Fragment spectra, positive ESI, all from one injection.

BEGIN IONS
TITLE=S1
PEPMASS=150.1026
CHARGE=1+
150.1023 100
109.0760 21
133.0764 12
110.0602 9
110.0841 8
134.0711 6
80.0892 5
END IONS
The ion is C8H12N3+. Elutes at 661 s.
Assigned peaks: 150.1023 C8H12N3+ (precursor); 134.0711 C7H8N3+; 133.0764 C8H9N2+; 109.0760 C6H9N2+

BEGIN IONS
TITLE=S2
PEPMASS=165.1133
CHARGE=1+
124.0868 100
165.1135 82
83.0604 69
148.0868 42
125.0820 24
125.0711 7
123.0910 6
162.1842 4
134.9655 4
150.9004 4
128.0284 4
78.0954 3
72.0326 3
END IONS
The ion is C8H13N4+. Elutes at 680 s.
Assigned peaks: 165.1135 C8H13N4+ (precursor); 148.0868 C8H10N3+; 125.0820 C5H9N4+; 124.0868 C6H10N3+; 123.0910 C7H11N2+; 83.0604 C4H7N2+

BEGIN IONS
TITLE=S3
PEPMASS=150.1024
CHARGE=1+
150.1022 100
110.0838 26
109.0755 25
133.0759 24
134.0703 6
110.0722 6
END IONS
The ion is C8H12N3+. Elutes at 691 s.
Assigned peaks: 150.1022 C8H12N3+ (precursor); 134.0703 C7H8N3+; 133.0759 C8H9N2+; 110.0722 C5H8N3+; 109.0755 C6H9N2+

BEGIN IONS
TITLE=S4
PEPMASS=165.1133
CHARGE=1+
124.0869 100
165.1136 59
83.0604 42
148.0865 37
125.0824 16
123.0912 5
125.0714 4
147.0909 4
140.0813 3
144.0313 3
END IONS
The ion is C8H13N4+. Elutes at 710 s.
Assigned peaks: 165.1136 C8H13N4+ (precursor); 148.0865 C8H10N3+; 125.0824 C5H9N4+; 124.0869 C6H10N3+; 123.0912 C7H11N2+; 83.0604 C4H7N2+

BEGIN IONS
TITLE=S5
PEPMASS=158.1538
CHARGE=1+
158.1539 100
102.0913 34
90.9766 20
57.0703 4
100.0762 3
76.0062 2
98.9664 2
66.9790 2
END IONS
Ion C9H20NO+, likely [M+H]+ of C9H19NO; structure open. Elutes at 722 s.
Assigned peaks: 158.1539 C9H20NO+ (precursor); 102.0913 C5H12NO+; 100.0762 C5H10NO+; 57.0703 C4H9+
Chance of each structure for C9H19NO [M+H]+: 3-methyl-N-(2-methylpropyl)butanamide, CC(C)CNC(=O)CC(C)C, p=0.04; N,N-dibutylformamide, CCCCN(C=O)CCCC, p=0.04; N-(2-methylpropyl)pentanamide, CCCCC(=O)NCC(C)C, p=0.04; not listed, p=0.88

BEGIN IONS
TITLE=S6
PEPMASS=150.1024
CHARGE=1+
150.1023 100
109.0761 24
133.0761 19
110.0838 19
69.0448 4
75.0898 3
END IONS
The ion is C8H12N3+. Elutes at 752 s.
Assigned peaks: 150.1023 C8H12N3+ (precursor); 133.0761 C8H9N2+; 109.0761 C6H9N2+; 69.0448 C3H5N2+

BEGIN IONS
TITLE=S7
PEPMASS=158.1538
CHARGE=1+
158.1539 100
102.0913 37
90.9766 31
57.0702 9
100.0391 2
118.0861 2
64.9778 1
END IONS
Ion C9H20NO+, likely [M+H]+ of C9H19NO; structure open. Elutes at 752 s.
Assigned peaks: 158.1539 C9H20NO+ (precursor); 102.0913 C5H12NO+; 57.0702 C4H9+
Chance of each structure for C9H19NO [M+H]+: 3-methyl-N-(2-methylpropyl)butanamide, CC(C)CNC(=O)CC(C)C, p=0.04; N,N-dibutylformamide, CCCCN(C=O)CCCC, p=0.04; N-(2-methylpropyl)pentanamide, CCCCC(=O)NCC(C)C, p=0.04; not listed, p=0.88

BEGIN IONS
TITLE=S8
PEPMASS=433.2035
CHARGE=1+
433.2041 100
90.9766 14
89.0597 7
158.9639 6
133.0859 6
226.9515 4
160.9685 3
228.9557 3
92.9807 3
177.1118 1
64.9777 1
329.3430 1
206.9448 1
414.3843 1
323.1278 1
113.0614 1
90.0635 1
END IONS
Unassigned. Elutes at 766 s.

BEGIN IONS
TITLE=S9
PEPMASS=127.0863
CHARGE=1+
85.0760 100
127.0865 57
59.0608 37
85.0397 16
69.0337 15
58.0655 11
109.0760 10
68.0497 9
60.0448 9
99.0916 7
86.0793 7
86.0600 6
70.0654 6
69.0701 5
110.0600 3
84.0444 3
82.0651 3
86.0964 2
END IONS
Ion C6H11N2O+, likely [M+H]+ of C6H10N2O; structure open. Elutes at 766 s.
Assigned peaks: 127.0865 C6H11N2O+ (precursor); 109.0760 C6H9N2+; 99.0916 C5H11N2+; 86.0600 C4H8NO+; 85.0760 C4H9N2+; 85.0397 C3H5N2O+; 70.0654 C4H8N+; 69.0701 C5H9+; 69.0337 C4H5O+; 68.0497 C4H6N+; 60.0448 C2H6NO+; 59.0608 C2H7N2+; 58.0655 C3H8N+
Chance of each structure for C6H10N2O [M+H]+: 2,4-dimethyl-4,5-dihydro-1H-pyrimidin-6-one, CC1=NC(C)CC(=O)N1, p=0.26; 2-methyl-1,4,5,6-tetrahydro-1,3-diazepin-7-one, CC1=NCCCC(=O)N1, p=0.06; not listed, p=0.68

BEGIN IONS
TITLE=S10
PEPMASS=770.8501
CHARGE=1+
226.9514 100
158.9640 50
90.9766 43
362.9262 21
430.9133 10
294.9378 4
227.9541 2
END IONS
Unassigned. Elutes at 767 s.

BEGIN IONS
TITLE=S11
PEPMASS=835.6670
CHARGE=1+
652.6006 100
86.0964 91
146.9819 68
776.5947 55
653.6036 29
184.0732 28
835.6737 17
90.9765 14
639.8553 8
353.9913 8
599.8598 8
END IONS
Lipid SM 42:2;O2 (C47H93N2O6P, [M+Na]+); chains and positions are not fixed. Elutes at 770 s.
Assigned peaks: 835.6737 C47H93N2NaO6P+ (precursor); 776.5947 C44H84NNaO6P+; 146.9819 C2H5NaO4P+; 86.0964 C5H12N+

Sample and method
Mass spectrometer: Q Exactive
Run type: blank
Method: Luna 1.6 um C18 PS
Title: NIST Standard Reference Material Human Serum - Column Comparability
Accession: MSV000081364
